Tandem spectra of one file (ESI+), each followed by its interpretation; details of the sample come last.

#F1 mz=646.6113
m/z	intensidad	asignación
262.2530	16	C18H32N+
264.2697	32	C18H34N+
610.5844	5
628.6042	100	C42H78NO2+ (H2O lost)
646.6153	43	C42H80NO3+ (precursor)
C42H80NO3+; most likely C42H79NO3 as [M+H]+. No structure assigned. Likely class: Sphingolipids. (p = 0.99). Retention time: 8.1 min.

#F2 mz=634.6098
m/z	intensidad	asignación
250.2517	8
262.2548	45	C18H32N+
264.2718	8
280.2679	8
598.5952	16	C41H76NO+ (2 H2O lost)
616.6030	100	C41H78NO2+ (H2O lost)
634.6163	30	C41H80NO3+ (precursor)
C41H80NO3+; most likely C41H79NO3 as [M+H]+. No structure assigned. (p = 0.99). Retention time: 8.3 min.

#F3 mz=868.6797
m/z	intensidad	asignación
184.0731	17	C5H15NO4P+
810.5531	1
810.5904	13
810.6382	4	C47H89NO7P+ (C3H6O lost)
837.6791	1
838.7048	2
868.6831	100	C50H95NO8P+ (precursor)
Level 3: PC 42:3 | C50H94NO8P | [M+H]+. Retention time: 8.3 min.

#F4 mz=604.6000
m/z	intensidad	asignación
264.2672	100
282.2794	36	C18H36NO+
441.3212	17
447.2563	17
586.5760	7
ceramide; Cer 18:1;O2/22:0; C40H79NO3; [M+H-H2O]+. Retention time: 8.3 min.

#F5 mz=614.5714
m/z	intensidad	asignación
313.2736	33	C19H37O3+
327.2897	5	C20H39O3+
341.3085	40
579.3702	6
579.5358	100	C37H71O4+ (H2O + NH3 lost)
579.5778	6
614.5700	40	C37H76NO5+ (precursor)
[M+NH4]+ of DG 16:0_18:0, C37H72O5 (rule-based lipid annotation). Branching and the place of the chain on the backbone are not determined. Retention time: 8.3 min.

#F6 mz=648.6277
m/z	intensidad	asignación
252.2704	5	C17H34N+
264.2693	43	C18H34N+
282.2752	5
612.6089	12	C42H78NO+ (2 H2O lost)
630.6186	100	C42H80NO2+ (H2O lost)
648.6272	36	C42H82NO3+ (precursor)
Composition C42H82NO3+; not identified further. Likely class: Sphingolipids. (p = 1.00). Retention time: 8.3 min.

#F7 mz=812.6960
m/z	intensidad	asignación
184.0729	22	C9H12O4+•
264.2690	25	C18H34N+
614.6221	11	C42H80NO+ (C6H14O7 lost)
632.6328	50	C42H82NO2+ (C6H12O6 lost)
650.6494	6	C42H84NO3+ (C6H10O5 lost)
794.6890	100	C48H92NO7+ (H2O lost)
Composition C48H94NO8+; not identified further. Likely class: Sphingolipids. (p = 1.00). Retention time: 8.4 min.

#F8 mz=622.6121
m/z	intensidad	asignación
252.2700	4	C17H34N+
264.2689	47	C18H34N+
282.2793	6	C18H36NO+
586.5947	10	C40H76NO+ (2 H2O lost)
604.6033	100	C40H78NO2+ (H2O lost)
622.6144	26	C40H80NO3+ (precursor)
Fragments are those of a ceramide. Mass fits Cer 18:1;O2/22:0, C40H79NO3, as [M+H]+. Retention time: 8.4 min.

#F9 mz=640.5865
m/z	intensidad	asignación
339.2890	40	C21H39O3+
341.3062	43	C21H41O3+
605.5510	100	C39H73O4+ (H2O + NH3 lost)
623.5634	6	C39H75O5+ (NH3 lost)
640.5889	34	C39H78NO5+ (precursor)
DG 18:0_18:1, C39H74O5, [M+NH4]+; diacylglycerol by its class-specific fragments. Chain lengths come from the fragments; sn-positions and double-bond positions are open. Retention time: 8.4 min.

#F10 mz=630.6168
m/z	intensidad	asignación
262.2508	7
262.2616	2
264.2682	39	C18H34N+
280.2611	4
282.2772	6
595.5683	2
600.6133	4
612.5933	2
612.6143	5
630.6191	100	C42H80NO2+ (precursor)
Precursor ion composition C42H80NO2+; no structure assigned. Retention time: 8.5 min.

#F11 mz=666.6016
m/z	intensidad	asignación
339.2909	12	C21H39O3+
367.3215	11	C23H43O3+
631.5652	100	C41H75O4+ (H2O + NH3 lost)
648.6206	9
666.6082	22	C41H80NO5+ (precursor)
C41H80NO5+; most likely C41H76O5 as [M+NH4]+. No structure assigned. Likely class: Glycerolipids. (p = 0.98). Retention time: 8.5 min.

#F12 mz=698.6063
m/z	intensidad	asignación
295.2272	10	C18H31O3+
369.3523	100	C27H45+
663.5709	11	C45H75O3+ (H2O + NH3 lost)
698.6117	62	C45H80NO4+ (precursor)
C45H80NO4+; most likely C45H76O4 as [M+NH4]+. No structure assigned. Likely class: Steroids and steroid derivatives. (p = 0.99). Retention time: 8.5 min.

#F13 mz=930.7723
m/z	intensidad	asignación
489.3673	3
575.5140	3
577.5058	3	C33H69O7+
601.5187	19	C39H69O4+
613.4819	18	C39H65O5+
615.4976	7	C39H67O5+
771.6113	10
877.7188	5
895.7418	27	C57H99O7+ (H2O + NH3 lost)
930.7679	100	C57H104NO8+ (precursor)
Ion C57H104NO8+; neutral C57H100O8, RDBE 8; structure open. Retention time: 8.6 min.

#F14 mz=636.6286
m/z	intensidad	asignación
264.2682	40	C18H34N+
282.2776	5
600.6083	10	C41H78NO+ (2 H2O lost)
618.6184	100	C41H80NO2+ (H2O lost)
636.6299	24	C41H82NO3+ (precursor)
Level 3: Cer 18:1;O2/23:0 | C41H81NO3 | [M+H]+. Retention time: 8.6 min.

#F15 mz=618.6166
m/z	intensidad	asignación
238.2501	2
250.2541	11	C17H32N+
252.2720	3
264.2698	30	C18H34N+
268.2654	3	C17H34NO+
282.2821	5
600.6095	7	C41H78NO+ (H2O lost)
618.6180	100	C41H80NO2+ (precursor)
Composition C41H80NO2+; not identified further. Likely class: Sphingolipids. (p = 1.00). Retention time: 8.7 min.

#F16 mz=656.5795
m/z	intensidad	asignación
183.1750	4	C12H23O+
383.3152	14	C23H43O4+
411.3471	21	C25H47O4+
439.3795	81	C27H51O4+
467.4074	26
495.4427	14	C31H59O4+ (C8H19NO2 lost)
656.5831	100	C39H78NO6+ (precursor)
triacylglycerol; TG 36:0; C39H74O6; [M+NH4]+. Retention time: 8.7 min.

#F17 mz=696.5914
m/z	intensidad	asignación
293.2110	15	C18H29O3+
311.2228	12	C18H31O4+
369.3517	100	C27H45+
581.5436	6
679.5670	14	C45H75O4+ (NH3 lost)
696.5933	19	C45H78NO4+ (precursor)
C45H78NO4+; most likely C45H74O4 as [M+NH4]+. No structure assigned. Likely class: Steroids and steroid derivatives. (p = 0.99). Retention time: 8.7 min.

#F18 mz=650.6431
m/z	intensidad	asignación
252.2701	5	C17H34N+
264.2690	44	C18H34N+
278.2833	5
282.2789	6	C18H36NO+
614.6269	10	C42H80NO+ (2 H2O lost)
632.6337	100	C42H82NO2+ (H2O lost)
650.6460	25	C42H84NO3+ (precursor)
Lipid: Cer 18:1;O2/24:0 (C42H83NO3, [M+H]+). Double-bond positions are not determined. Retention time: 8.8 min.

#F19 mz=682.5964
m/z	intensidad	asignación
367.3423	4
381.3103	5
383.3154	26	C23H43O4+
385.3427	16
385.3559	5
409.3324	34	C25H45O4+
437.3501	5	C26H47NO4+•
577.5201	25	C37H69O4+ (C4H11NO2 lost)
665.4468	6
682.5970	100	C41H80NO6+ (precursor)
Lipid: TG 38:1 (C41H76O6, [M+NH4]+). Retention time: 8.9 min.

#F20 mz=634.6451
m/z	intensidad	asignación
252.2642	1
265.2701	2
266.2840	11	C18H36N+
268.3008	6	C18H38N+
284.2926	2
286.3108	2	C18H40NO+
368.3869	4
616.6436	21	C42H82NO+ (H2O lost)
617.4244	2
634.6497	100	C42H84NO2+ (precursor)
Composition C42H84NO2+; not identified further. (p = 1.00). Retention time: 8.9 min.
Ranked candidates for C42H83NO2 [M+H]+: N-[(E,2S,3R)-3-hydroxyoctadec-4-en-2-yl]tetracosanamide, CCCCCCCCCCCCCC=CC(O)C(C)NC(=O)CCCCCCCCCCCCCCCCCCCCCCC: 30%; other: 70%

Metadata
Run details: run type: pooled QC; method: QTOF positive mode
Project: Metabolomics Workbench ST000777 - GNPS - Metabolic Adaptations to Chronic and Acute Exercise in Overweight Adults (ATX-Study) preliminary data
